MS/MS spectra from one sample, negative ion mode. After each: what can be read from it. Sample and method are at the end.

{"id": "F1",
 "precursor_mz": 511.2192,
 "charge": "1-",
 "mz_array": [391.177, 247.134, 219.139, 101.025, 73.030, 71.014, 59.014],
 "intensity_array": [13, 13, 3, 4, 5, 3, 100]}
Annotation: Ion formula C25H35O11-; adduct and structure open. (p = 0.96). CE 27.5.
Fragment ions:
- 59.014: C2H3O2-
- 73.030: C3H5O2-
- 101.025: C4H5O3-
- 247.134: C15H19O3-
- 391.177: C21H27O7- (loss of C4H8O4)

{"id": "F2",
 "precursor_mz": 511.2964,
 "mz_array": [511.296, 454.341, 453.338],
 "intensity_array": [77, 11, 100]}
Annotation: Unassigned. CE 27.5.

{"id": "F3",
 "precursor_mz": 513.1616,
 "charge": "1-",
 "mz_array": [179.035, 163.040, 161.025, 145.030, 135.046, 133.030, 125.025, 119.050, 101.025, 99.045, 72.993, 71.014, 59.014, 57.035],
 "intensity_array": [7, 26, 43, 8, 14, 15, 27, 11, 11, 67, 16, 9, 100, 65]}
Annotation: C23H29O13-; most likely C23H30O13 as [M-H]-. No structure assigned. (p = 0.92). CE 27.5.
Fragment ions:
- 57.035: C3H5O-
- 59.014: C2H3O2-
- 71.014: C3H3O2-
- 72.993: C2HO3-
- 99.045: C5H7O2-
- 101.025: C4H5O3-
- 119.050: C8H7O-
- 125.025: C6H5O3-
- 133.030: C8H5O2-
- 135.046: C8H7O2-
- 145.030: C9H5O2-
- 161.025: C9H5O3-
- 163.040: C9H7O3-
- 179.035: C9H7O4-

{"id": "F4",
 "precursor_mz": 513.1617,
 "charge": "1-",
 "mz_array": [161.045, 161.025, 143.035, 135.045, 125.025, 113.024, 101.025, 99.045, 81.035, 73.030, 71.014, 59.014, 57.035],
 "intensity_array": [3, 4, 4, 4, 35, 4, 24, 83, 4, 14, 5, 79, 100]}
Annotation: C23H29O13-; most likely C23H30O13 as [M-H]-. No structure assigned. (p = 0.96). CE 27.5.
Fragment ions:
- 57.035: C3H5O-
- 59.014: C2H3O2-
- 71.014: C3H3O2-
- 73.030: C3H5O2-
- 81.035: C5H5O-
- 99.045: C5H7O2-
- 101.025: C4H5O3-
- 125.025: C6H5O3-
- 143.035: C6H7O4-
- 161.025: C9H5O3-

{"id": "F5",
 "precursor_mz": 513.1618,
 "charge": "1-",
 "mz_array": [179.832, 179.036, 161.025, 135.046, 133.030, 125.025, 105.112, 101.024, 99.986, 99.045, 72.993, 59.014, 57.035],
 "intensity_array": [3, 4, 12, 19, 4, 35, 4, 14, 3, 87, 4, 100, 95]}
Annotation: C23H29O13-; most likely C23H30O13 as [M-H]-. No structure assigned. (p = 0.95). CE 27.5.
Fragment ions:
- 57.035: C3H5O-
- 59.014: C2H3O2-
- 72.993: C2HO3-
- 99.045: C5H7O2-
- 101.024: C4H5O3-
- 125.025: C6H5O3-
- 135.046: C8H7O2-
- 161.025: C9H5O3-

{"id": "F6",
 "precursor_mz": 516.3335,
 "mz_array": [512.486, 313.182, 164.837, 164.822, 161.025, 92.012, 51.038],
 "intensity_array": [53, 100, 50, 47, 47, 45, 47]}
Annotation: No confident match or formula. CE 27.5.

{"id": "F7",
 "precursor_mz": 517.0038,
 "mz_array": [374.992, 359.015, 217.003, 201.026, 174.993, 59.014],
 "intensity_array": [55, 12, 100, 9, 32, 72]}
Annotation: No confident match or formula. CE 27.5.

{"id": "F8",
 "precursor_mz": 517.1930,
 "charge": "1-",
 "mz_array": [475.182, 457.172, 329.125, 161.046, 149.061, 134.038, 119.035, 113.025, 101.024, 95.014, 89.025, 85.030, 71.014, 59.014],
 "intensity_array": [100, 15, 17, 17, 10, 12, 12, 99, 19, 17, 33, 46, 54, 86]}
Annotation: Ion formula C23H33O13-; adduct and structure open. (p = 1.00). CE 27.5.
Fragment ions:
- 59.014: C2H3O2-
- 71.014: C3H3O2-
- 85.030: C4H5O2-
- 89.025: C3H5O3-
- 95.014: C5H3O2-
- 101.024: C4H5O3-
- 113.025: C5H5O3-
- 119.035: C4H7O4-
- 134.038: C8H6O2-•
- 149.061: C9H9O2-
- 161.046: C6H9O5-
- 329.125: C15H21O8- (loss of C8H12O5)
- 457.172: C21H29O11- (loss of C2H4O2)
- 475.182: C21H31O12- (loss of C2H2O)

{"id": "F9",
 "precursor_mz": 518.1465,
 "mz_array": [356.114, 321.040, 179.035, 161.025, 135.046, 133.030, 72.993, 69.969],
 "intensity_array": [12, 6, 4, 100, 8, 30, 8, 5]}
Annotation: Not annotated. CE 27.5.

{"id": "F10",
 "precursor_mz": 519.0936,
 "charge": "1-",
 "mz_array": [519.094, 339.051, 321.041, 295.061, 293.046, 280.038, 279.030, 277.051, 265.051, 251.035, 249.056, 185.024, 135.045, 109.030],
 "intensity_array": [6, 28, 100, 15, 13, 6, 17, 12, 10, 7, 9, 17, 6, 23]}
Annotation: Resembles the [M-H]- spectrum of Salvianolic acid C (O=C(C=Cc1ccc(O)c2oc(-c3ccc(O)c(O)c3)cc12)OC(Cc1ccc(O)c(O)c1)C(=O)O, m/z 491.0984); the precursor differs by +CO. (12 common, 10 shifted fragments) Formula C27H20O11, [M-H]-. The scaffold is a hypothesis. CE 27.5.
Fragment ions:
- 109.030: C6H5O2-
- 135.045: C8H7O2-
- 249.056: C16H9O3-
- 265.051: C16H9O4-
- 277.051: C17H9O4-
- 293.046: C17H9O5-
- 295.061: C17H11O5-
- 339.051: C18H11O7- (loss of C9H8O4)
- 519.094: C27H19O11- precursor

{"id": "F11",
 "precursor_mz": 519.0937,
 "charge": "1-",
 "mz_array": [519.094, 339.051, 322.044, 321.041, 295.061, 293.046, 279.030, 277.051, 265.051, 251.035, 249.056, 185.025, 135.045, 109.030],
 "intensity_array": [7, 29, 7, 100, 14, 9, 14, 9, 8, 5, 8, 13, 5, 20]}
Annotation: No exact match. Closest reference: Salvianolic acid C, O=C(C=Cc1ccc(O)c2oc(-c3ccc(O)c(O)c3)cc12)OC(Cc1ccc(O)c(O)c1)C(=O)O ([M-H]- 491.0984), shifted by +27.9949 (+CO). 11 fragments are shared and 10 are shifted. Likely C27H20O11, observed as [M-H]-. The link is tentative. CE 27.5.
Fragment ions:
- 109.030: C6H5O2-
- 135.045: C8H7O2-
- 249.056: C16H9O3-
- 265.051: C16H9O4-
- 277.051: C17H9O4-
- 293.046: C17H9O5-
- 295.061: C17H11O5-
- 339.051: C18H11O7- (loss of C9H8O4)
- 519.094: C27H19O11- precursor

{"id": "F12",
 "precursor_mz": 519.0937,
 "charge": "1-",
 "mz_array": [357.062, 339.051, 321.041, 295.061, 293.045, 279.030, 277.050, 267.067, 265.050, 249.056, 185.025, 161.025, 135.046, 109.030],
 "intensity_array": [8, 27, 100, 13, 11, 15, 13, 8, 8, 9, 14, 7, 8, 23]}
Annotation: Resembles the [M-H]- spectrum of Salvianolic acid C (O=C(C=Cc1ccc(O)c2oc(-c3ccc(O)c(O)c3)cc12)OC(Cc1ccc(O)c(O)c1)C(=O)O, m/z 491.0984); the precursor differs by +CO. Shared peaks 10, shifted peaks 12. Formula C27H20O11, [M-H]-. The scaffold is a hypothesis. CE 27.5.
Fragment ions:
- 109.030: C6H5O2-
- 135.046: C8H7O2-
- 249.056: C16H9O3-
- 265.050: C16H9O4-
- 267.067: C16H11O4-
- 277.050: C17H9O4-
- 293.045: C17H9O5-
- 295.061: C17H11O5-
- 339.051: C18H11O7- (loss of C9H8O4)

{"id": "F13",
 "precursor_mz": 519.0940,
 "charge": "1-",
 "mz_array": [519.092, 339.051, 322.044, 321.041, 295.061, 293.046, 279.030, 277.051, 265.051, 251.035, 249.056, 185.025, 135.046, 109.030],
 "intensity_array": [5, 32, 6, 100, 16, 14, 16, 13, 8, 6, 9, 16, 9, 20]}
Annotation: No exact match. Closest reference: Salvianolic acid C, O=C(C=Cc1ccc(O)c2oc(-c3ccc(O)c(O)c3)cc12)OC(Cc1ccc(O)c(O)c1)C(=O)O ([M-H]- 491.0984), shifted by +27.9949 (+CO). 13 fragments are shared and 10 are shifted. So [M-H]- of C27H20O11. Treat the relationship as a lead only. CE 27.5.
Fragment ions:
- 109.030: C6H5O2-
- 135.046: C8H7O2-
- 249.056: C16H9O3-
- 265.051: C16H9O4-
- 277.051: C17H9O4-
- 293.046: C17H9O5-
- 295.061: C17H11O5-
- 339.051: C18H11O7- (loss of C9H8O4)
- 519.092: C27H19O11- precursor

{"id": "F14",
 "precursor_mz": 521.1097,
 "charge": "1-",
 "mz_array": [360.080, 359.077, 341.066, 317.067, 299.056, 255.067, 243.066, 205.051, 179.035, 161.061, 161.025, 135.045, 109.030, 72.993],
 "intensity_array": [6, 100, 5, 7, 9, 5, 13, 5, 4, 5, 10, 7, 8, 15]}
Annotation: C27H21O11-; most likely C27H22O11 as [M-H]-. No structure assigned. (p = 1.00). CE 27.5.
Fragment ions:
- 72.993: C2HO3-
- 109.030: C6H5O2-
- 135.045: C8H7O2-
- 161.025: C9H5O3-
- 161.061: C10H9O2-
- 179.035: C9H7O4-
- 205.051: C11H9O4-
- 243.066: C14H11O4-
- 255.067: C15H11O4-
- 299.056: C16H11O6-
- 317.067: C16H13O7-
- 341.066: C18H13O7- (loss of C9H8O4)
- 359.077: C18H15O8- (loss of C9H6O3)

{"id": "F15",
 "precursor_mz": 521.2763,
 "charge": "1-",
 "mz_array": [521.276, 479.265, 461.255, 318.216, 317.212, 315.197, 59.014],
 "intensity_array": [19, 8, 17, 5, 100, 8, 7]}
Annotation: Ion formula C28H41O9-; adduct and structure open. (p = 0.99). CE 27.5.
Fragment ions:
- 59.014: C2H3O2-
- 315.197: C20H27O3-
- 317.212: C20H29O3-
- 461.255: C26H37O7- (loss of C2H4O2)
- 479.265: C26H39O8- (loss of C2H2O)
- 521.276: C28H41O9- precursor

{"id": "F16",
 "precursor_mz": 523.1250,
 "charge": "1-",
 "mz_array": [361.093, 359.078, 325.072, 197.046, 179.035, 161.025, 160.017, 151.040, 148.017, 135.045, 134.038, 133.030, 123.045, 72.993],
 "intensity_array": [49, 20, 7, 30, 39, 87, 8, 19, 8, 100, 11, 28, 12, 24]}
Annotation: Ion formula C27H23O11-; adduct and structure open. (p = 1.00). CE 27.5.
Fragment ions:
- 72.993: C2HO3-
- 123.045: C7H7O2-
- 133.030: C8H5O2-
- 134.038: C8H6O2-•
- 135.045: C8H7O2-
- 151.040: C8H7O3-
- 161.025: C9H5O3-
- 179.035: C9H7O4-
- 197.046: C9H9O5-
- 325.072: C18H13O6- (loss of C9H10O5)
- 359.078: C18H15O8- (loss of C9H8O3)
- 361.093: C18H17O8- (loss of C9H6O3)

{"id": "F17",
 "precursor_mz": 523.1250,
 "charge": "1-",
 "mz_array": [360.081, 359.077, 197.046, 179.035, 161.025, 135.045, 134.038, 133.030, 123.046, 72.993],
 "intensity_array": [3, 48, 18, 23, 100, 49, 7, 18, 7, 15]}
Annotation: C27H23O11-; most likely C27H24O11 as [M-H]-. No structure assigned. (p = 0.99). CE 27.5.
Ranked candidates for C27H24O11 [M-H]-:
- O=C(O)C(Cc1ccc(O)c(O)c1)OC(=O)C1C(c2ccc(O)cc2)C(C(=O)O)C1c1ccc(O)c(O)c1 18%
- not listed 82%
Fragment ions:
- 72.993: C2HO3-
- 123.046: C7H7O2-
- 133.030: C8H5O2-
- 135.045: C8H7O2-
- 161.025: C9H5O3-
- 179.035: C9H7O4-
- 197.046: C9H9O5-
- 359.077: C18H15O8- (loss of C9H8O3)

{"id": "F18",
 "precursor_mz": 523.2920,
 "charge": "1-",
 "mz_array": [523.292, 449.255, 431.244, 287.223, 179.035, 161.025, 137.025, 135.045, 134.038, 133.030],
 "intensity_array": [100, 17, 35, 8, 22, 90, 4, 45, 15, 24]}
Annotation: Ion formula C28H43O9-; adduct and structure open. (p = 1.00). CE 27.5.
Fragment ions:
- 133.030: C8H5O2-
- 134.038: C8H6O2-•
- 135.045: C8H7O2-
- 137.025: C7H5O3-
- 161.025: C9H5O3-
- 179.035: C9H7O4-
- 287.223: C16H31O4-
- 431.244: C25H35O6- (loss of C3H8O3)
- 449.255: C25H37O7- (loss of C3H6O2)
- 523.292: C28H43O9- precursor

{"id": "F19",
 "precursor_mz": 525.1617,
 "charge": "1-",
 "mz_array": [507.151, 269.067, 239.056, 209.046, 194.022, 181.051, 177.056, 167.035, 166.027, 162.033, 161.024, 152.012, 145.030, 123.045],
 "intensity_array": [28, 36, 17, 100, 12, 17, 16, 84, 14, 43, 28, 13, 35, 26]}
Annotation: C24H29O13-; most likely C24H30O13 as [M-H]-. No structure assigned. (p = 1.00). CE 27.5.
Ranked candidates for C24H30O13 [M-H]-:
- COc1cc(C(=O)OCC2OC(OCC(O)C(O)c3ccc(O)c(OC)c3)C(O)C(O)C2O)ccc1O 13%
- COc1cc(C(=O)OCC2OC(OC(CO)C(O)c3ccc(O)c(OC)c3)C(O)C(O)C2O)ccc1O (in silico) 4%
- not listed 83%
Fragment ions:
- 123.045: C7H7O2-
- 145.030: C9H5O2-
- 152.012: C7H4O4-•
- 161.024: C9H5O3-
- 162.033: C9H6O3-•
- 166.027: C8H6O4-•
- 167.035: C8H7O4-
- 177.056: C10H9O3-
- 181.051: C9H9O4-
- 194.022: C9H6O5-•
- 209.046: C10H9O5-
- 239.056: C11H11O6-
- 269.067: C12H13O7-
- 507.151: C24H27O12- (loss of H2O)

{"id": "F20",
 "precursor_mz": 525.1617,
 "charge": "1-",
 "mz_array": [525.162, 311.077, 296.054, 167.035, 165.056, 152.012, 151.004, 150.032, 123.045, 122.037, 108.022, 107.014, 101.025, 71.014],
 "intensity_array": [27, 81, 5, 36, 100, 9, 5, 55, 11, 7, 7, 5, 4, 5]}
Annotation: C24H29O13-; most likely C24H30O13 as [M-H]-. No structure assigned. (p = 0.96). CE 27.5.
Fragment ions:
- 71.014: C3H3O2-
- 123.045: C7H7O2-
- 150.032: C8H6O3-•
- 165.056: C9H9O3-
- 167.035: C8H7O4-
- 311.077: C14H15O8-
- 525.162: C24H29O13- precursor

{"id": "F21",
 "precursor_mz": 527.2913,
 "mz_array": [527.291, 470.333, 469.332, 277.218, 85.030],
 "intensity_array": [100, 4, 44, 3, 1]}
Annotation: No confident match or formula. CE 27.5.

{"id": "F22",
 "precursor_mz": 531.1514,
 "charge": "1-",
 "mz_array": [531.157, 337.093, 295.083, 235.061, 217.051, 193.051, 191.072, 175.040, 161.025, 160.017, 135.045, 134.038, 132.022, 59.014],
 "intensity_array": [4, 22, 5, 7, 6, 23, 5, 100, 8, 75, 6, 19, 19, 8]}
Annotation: Ion formula C26H27O12-; adduct and structure open. (p = 1.00). CE 27.5.
Fragment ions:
- 59.014: C2H3O2-
- 134.038: C8H6O2-•
- 135.045: C8H7O2-
- 161.025: C9H5O3-
- 175.040: C10H7O3-
- 191.072: C11H11O3-
- 193.051: C10H9O4-
- 217.051: C12H9O4-
- 235.061: C12H11O5-
- 295.083: C14H15O7-
- 337.093: C16H17O8- (loss of C10H10O4)
- 531.157: C26H27O12- precursor

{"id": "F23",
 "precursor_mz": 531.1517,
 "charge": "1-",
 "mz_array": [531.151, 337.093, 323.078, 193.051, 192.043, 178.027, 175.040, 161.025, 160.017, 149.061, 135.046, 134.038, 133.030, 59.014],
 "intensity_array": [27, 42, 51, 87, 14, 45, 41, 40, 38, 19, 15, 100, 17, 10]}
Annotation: Ion formula C26H27O12-; adduct and structure open. Likely class: Cinnamic acids and derivatives. (p = 0.98). CE 27.5.
Fragment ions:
- 59.014: C2H3O2-
- 133.030: C8H5O2-
- 134.038: C8H6O2-•
- 135.046: C8H7O2-
- 149.061: C9H9O2-
- 161.025: C9H5O3-
- 175.040: C10H7O3-
- 178.027: C9H6O4-•
- 192.043: C10H8O4-•
- 193.051: C10H9O4-
- 323.078: C15H15O8-
- 337.093: C16H17O8- (loss of C10H10O4)
- 531.151: C26H27O12- precursor

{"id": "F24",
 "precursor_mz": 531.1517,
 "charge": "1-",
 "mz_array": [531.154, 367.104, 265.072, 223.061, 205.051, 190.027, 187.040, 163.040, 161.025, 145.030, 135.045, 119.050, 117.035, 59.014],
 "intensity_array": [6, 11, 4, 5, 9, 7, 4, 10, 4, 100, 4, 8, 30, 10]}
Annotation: C26H27O12-; most likely C26H28O12 as [M-H]-. No structure assigned. (p = 0.98). CE 27.5.
Ranked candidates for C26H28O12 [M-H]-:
- COc1cc(C=CC(=O)OC2OC(CO)C(O)C(O)C2OC(=O)C=Cc2ccc(O)cc2)cc(OC)c1O (in silico) 6%
- COc1cc(C=CC(=O)OCC2OC(OC(=O)C=Cc3ccc(O)cc3)C(O)C(O)C2O)cc(OC)c1O (in silico) 5%
- COc1cc(C=CC(=O)OC2C(OC(=O)C=Cc3ccc(O)cc3)OC(CO)C(O)C2O)cc(OC)c1O (in silico) 4%
- not listed 85%
Fragment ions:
- 59.014: C2H3O2-
- 117.035: C8H5O-
- 119.050: C8H7O-
- 135.045: C8H7O2-
- 145.030: C9H5O2-
- 163.040: C9H7O3-
- 205.051: C11H9O4-
- 223.061: C11H11O5-
- 367.104: C17H19O9- (loss of C9H8O3)
- 531.154: C26H27O12- precursor

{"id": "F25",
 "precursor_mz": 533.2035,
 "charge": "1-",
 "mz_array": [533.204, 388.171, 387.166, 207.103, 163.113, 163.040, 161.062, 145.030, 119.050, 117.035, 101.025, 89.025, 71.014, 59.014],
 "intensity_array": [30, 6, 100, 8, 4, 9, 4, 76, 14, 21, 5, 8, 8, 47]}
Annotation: Ion formula C27H33O11-; adduct and structure open. (p = 1.00). CE 27.5.
Fragment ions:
- 59.014: C2H3O2-
- 71.014: C3H3O2-
- 89.025: C3H5O3-
- 101.025: C4H5O3-
- 117.035: C8H5O-
- 119.050: C8H7O-
- 145.030: C9H5O2-
- 161.062: C10H9O2-
- 163.040: C9H7O3-
- 207.103: C12H15O3-
- 387.166: C18H27O9- (loss of C9H6O2)
- 533.204: C27H33O11- precursor

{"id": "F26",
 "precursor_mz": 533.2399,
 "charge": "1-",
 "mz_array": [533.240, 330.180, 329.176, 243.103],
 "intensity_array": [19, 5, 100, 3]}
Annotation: C28H37O10-; most likely C28H38O10 as [M-H]-. No structure assigned. (p = 0.98). CE 27.5.
Fragment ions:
- 329.176: C20H25O4-
- 533.240: C28H37O10- precursor

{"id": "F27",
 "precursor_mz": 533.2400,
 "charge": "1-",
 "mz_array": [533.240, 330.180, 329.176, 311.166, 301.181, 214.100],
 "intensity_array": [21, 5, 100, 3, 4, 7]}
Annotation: C28H37O10-; most likely C28H38O10 as [M-H]-. No structure assigned. Likely class: Prenol lipids. (p = 0.97). CE 27.5.
Fragment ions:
- 329.176: C20H25O4-
- 533.240: C28H37O10- precursor

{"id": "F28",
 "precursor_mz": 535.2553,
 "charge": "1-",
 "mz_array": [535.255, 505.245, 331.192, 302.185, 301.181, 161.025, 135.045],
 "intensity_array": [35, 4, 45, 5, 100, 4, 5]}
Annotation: C28H39O10-; most likely C28H40O10 as [M-H]-. No structure assigned. (p = 0.95). CE 27.5.
Fragment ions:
- 135.045: C8H7O2-
- 301.181: C19H25O3-
- 331.192: C20H27O4-
- 505.245: C27H37O9- (loss of CH2O)
- 535.255: C28H39O10- precursor

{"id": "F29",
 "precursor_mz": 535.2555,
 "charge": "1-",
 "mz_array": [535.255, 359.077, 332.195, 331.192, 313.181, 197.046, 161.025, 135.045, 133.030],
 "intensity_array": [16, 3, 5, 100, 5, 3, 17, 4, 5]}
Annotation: C28H39O10-; most likely C28H40O10 as [M-H]-. No structure assigned. (p = 0.95). CE 27.5.
Fragment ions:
- 133.030: C8H5O2-
- 135.045: C8H7O2-
- 161.025: C9H5O3-
- 313.181: C20H25O3-
- 331.192: C20H27O4-
- 535.255: C28H39O10- precursor

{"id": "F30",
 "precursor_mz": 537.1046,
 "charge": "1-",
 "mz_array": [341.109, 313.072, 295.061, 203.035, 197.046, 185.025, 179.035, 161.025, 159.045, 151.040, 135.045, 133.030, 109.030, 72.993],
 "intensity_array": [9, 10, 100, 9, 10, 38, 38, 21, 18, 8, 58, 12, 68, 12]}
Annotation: C27H21O12-; most likely C27H22O12 as [M-H]-. No structure assigned. (p = 1.00). CE 27.5.
Fragment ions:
- 72.993: C2HO3-
- 109.030: C6H5O2-
- 133.030: C8H5O2-
- 135.045: C8H7O2-
- 151.040: C8H7O3-
- 159.045: C10H7O2-
- 161.025: C9H5O3-
- 179.035: C9H7O4-
- 197.046: C9H9O5-
- 203.035: C11H7O4-
- 295.061: C17H11O5-
- 313.072: C17H13O6-
